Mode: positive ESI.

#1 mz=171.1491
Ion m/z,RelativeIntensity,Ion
83.0610,279,
84.0812,323,
86.0970,429,C5H12N+ loss of C4H7NO
98.0969,324,
99.0920,441,C5H11N2+ loss of C4H8O
100.0761,326,
100.1125,9999,C6H14N+ loss of C3H5NO
111.0921,321,
112.0758,435,C6H10NO+ loss of C3H9N
114.0916,407,C6H12NO+ loss of C3H7N
126.0915,371,
128.1071,301,
128.1435,706,C8H18N+ loss of HNCO
141.1026,371,
144.1019,297,
153.1020,562,
153.1385,420,C9H17N2+ loss of H2O
171.1489,5419,C9H19N2O+ (precursor)
Assignment: Likely formula C9H18N2O ([M+H]+, ion C9H19N2O+). Elutes at 29 s.

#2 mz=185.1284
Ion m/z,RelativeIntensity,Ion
84.0811,704,C5H10N+ loss of C4H7NO2
85.0763,940,C4H9N2+ loss of C5H8O2
86.0604,667,C4H8NO+ loss of C5H9NO
97.0761,895,C5H9N2+ loss of C4H8O2
113.0710,1103,C5H9N2O+ loss of C4H8O
114.0914,1061,C6H12NO+ loss of C3H5NO
117.9793,779,
125.1070,782,C7H13N2+ loss of C2H4O2
126.0914,1304,C7H12NO+ loss of C2H5NO
127.0863,671,C6H11N2O+ loss of C3H6O
140.1066,678,C8H14NO+ loss of CH3NO
142.1221,662,C8H16NO+ loss of HNCO
155.1174,986,C8H15N2O+ loss of CH2O
156.1131,683,
167.1178,1870,C9H15N2O+ loss of H2O
167.1535,956,
168.1383,698,
185.1278,9999,C9H17N2O2+ (precursor)
Assignment: Best ion formula, uncertain: C9H17N2O2+. Elutes at 29 s.

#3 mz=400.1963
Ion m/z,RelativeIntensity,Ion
94.0655,118,C6H8N+
97.0652,235,C6H9O+
107.0494,137,C7H7O+
122.0602,510,C7H8NO+
122.0965,203,C8H12N+
124.0758,115,C7H10NO+
125.0600,67,C7H9O2+
141.0909,247,C8H13O2+
150.0912,1295,C9H12NO+
168.1018,1863,C9H14NO2+
186.1123,67,C9H16NO3+
256.1158,71,
336.1802,65,C18H26NO5+ loss of CH2O2 + H2O
338.1966,66,C18H28NO5+ loss of CH2O3
354.1915,158,C18H28NO6+ loss of CH2O2
356.1700,106,C17H26NO7+ loss of C2H4O
382.1855,268,C19H28NO7+ loss of H2O
400.1963,9999,C19H30NO8+ (precursor)
Assignment: Onetine, C19H29NO8, [M+H]+, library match (level 2). SMILES O1C(=O)C(O)(C(C)O)CC(C)C(C)(O)C(=O)OCC2=CCN(C)CCC1C2=O. Elutes at 165 s.

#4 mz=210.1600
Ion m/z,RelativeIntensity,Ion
83.0608,578,C4H7N2+ loss of C7H13NO
84.9602,565,
85.0769,495,C4H9N2+ loss of C7H11NO
97.0767,754,C5H9N2+ loss of C6H11NO
111.0922,929,C6H11N2+ loss of C5H9NO
114.0918,611,C6H12NO+ loss of C5H8N2
123.0922,563,C7H11N2+ loss of C4H9NO
125.1076,622,C7H13N2+ loss of C4H7NO
137.1074,535,C8H13N2+ loss of C3H7NO
138.1026,757,C7H12N3+ loss of C4H8O
165.1027,625,C9H13N2O+ loss of C2H7N
183.1134,679,
183.1500,1305,C10H19N2O+ loss of HCN
186.9654,562,
192.1142,698,
192.1500,1053,C11H18N3+ loss of H2O
193.1343,584,C11H17N2O+ loss of NH3
210.1611,9999,C11H20N3O+ (precursor)
Assignment: Likely formula C11H19N3O ([M+H]+, ion C11H20N3O+). Elutes at 29 s.

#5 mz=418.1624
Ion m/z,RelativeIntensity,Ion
94.0655,136,C6H8N+
107.0494,204,C7H7O+
122.0602,609,C7H8NO+
122.0964,195,C8H12N+
124.0758,60,C7H10NO+
125.0599,69,C7H9O2+
140.0706,54,C7H10NO2+
150.0912,1240,C9H12NO+
159.0570,121,C8H12ClO+
168.1017,1299,C9H14NO2+
177.0677,243,C8H14ClO2+
336.1779,56,
372.1554,94,
382.1850,133,
400.1512,341,C19H27ClNO6+ loss of H2O
418.1622,9999,C19H29ClNO7+ (precursor)
Assignment: Likely formula C19H28ClNO7 ([M+H]+, ion C19H29ClNO7+). Elutes at 233 s.
Structure candidates for C19H28ClNO7 [M+H]+, most likely first: 30% Deactyldoronine, CC1CC(O)(C(C)Cl)C(=O)OC2CCN(C)CC=C(COC(=O)C1(C)O)C2=O; 4% CC1C(C)C(O)(CCl)C(=O)OC2CCN(C)CC=C(COC(=O)C1(C)O)C2=O (in silico); 66% not listed

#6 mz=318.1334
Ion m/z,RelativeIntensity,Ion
136.0760,520,C8H10NO+ loss of C9H10O4
167.0859,503,C13H11+ loss of C4H9NO5
169.0650,574,C12H9O+ loss of C5H11NO4
195.0805,446,C14H11O+ loss of C3H9NO4
197.0596,837,C13H9O2+ loss of C4H11NO3
199.0757,1947,C13H11O2+ loss of C4H9NO3
209.0601,1186,C14H9O2+ loss of C3H11NO3
211.0755,1167,C14H11O2+ loss of C3H9NO3
223.0752,456,C15H11O2+ loss of C2H9NO3
225.0915,1164,C15H13O2+ loss of C2H7NO3
227.0703,3506,C14H11O3+ loss of C3H9NO2
229.0864,702,C14H13O3+ loss of C3H7NO2
239.0712,676,C15H11O3+ loss of C2H9NO2
250.0858,395,C16H12NO2+ loss of CH8O3
268.0968,2031,C16H14NO3+ loss of CH6O2
286.1072,1852,C16H16NO4+ loss of CH4O
300.1234,377,C17H18NO4+ loss of H2O
318.1342,9999,C17H20NO5+ (precursor)
Assignment: Likely formula C17H19NO5 ([M+H]+, ion C17H20NO5+). Elutes at 209 s.
Structure candidates for C17H19NO5 [M+H]+, most likely first: 18% Haemanthidine, COC1C=CC23c4cc5c(cc4C(O)N(CC2O)C3C1)OCO5; 3% COC1C=CC23c4cc5c(cc4C(O)OC2CNC3C1)OCO5 (in silico); 79% not listed

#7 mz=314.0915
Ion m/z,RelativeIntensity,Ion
97.0288,5439,C5H5O2+
135.1162,100,
136.0617,9999,
143.0159,521,C6H7O2S+ loss of C5H9N5O2
161.0266,195,
164.0564,484,C6H6N5O+ loss of C5H10O3S
178.0721,439,C7H8N5O+ loss of C4H8O3S
179.0380,284,
228.8996,100,
246.9097,106,
248.0772,162,
296.0801,482,
314.0916,1082,C11H16N5O4S+ (precursor)
Assignment: C11H15N5O4S, seen as [M+H]+. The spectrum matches 5'-Deoxy-5'-(methylsulfinyl)adenosine, CS(=O)CC1OC(n2cnc3c(N)ncnc32)C(O)C1O (MSI level 2). Elutes at 57 s.

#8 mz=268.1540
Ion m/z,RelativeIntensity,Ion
83.0497,2314,C5H7O+ loss of C9H15NO3
94.0654,94,
116.0705,83,
124.0759,148,C7H10NO+ loss of C7H12O3
125.0595,286,C7H9O2+ loss of C7H13NO2
140.0701,100,
150.0913,311,C9H12NO+ loss of C5H10O3
168.1019,3625,C9H14NO2+ loss of C5H8O2
186.1121,346,C9H16NO3+ loss of C5H6O
250.1046,91,
250.1440,193,C14H20NO3+ loss of H2O
268.1540,9999,C14H22NO4+ (precursor)
Assignment: The ion is C14H22NO4+. Elutes at 222 s.

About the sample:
Source given for the study: environmental samples
Mass spectrometer: Q Exactive
Study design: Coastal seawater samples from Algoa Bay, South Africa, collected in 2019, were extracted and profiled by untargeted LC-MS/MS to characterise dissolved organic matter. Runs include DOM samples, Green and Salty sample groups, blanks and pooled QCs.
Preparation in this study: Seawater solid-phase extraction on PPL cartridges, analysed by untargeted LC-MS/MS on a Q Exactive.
Extract: PPL solid-phase extraction
Material: coastal sea water DOM
Data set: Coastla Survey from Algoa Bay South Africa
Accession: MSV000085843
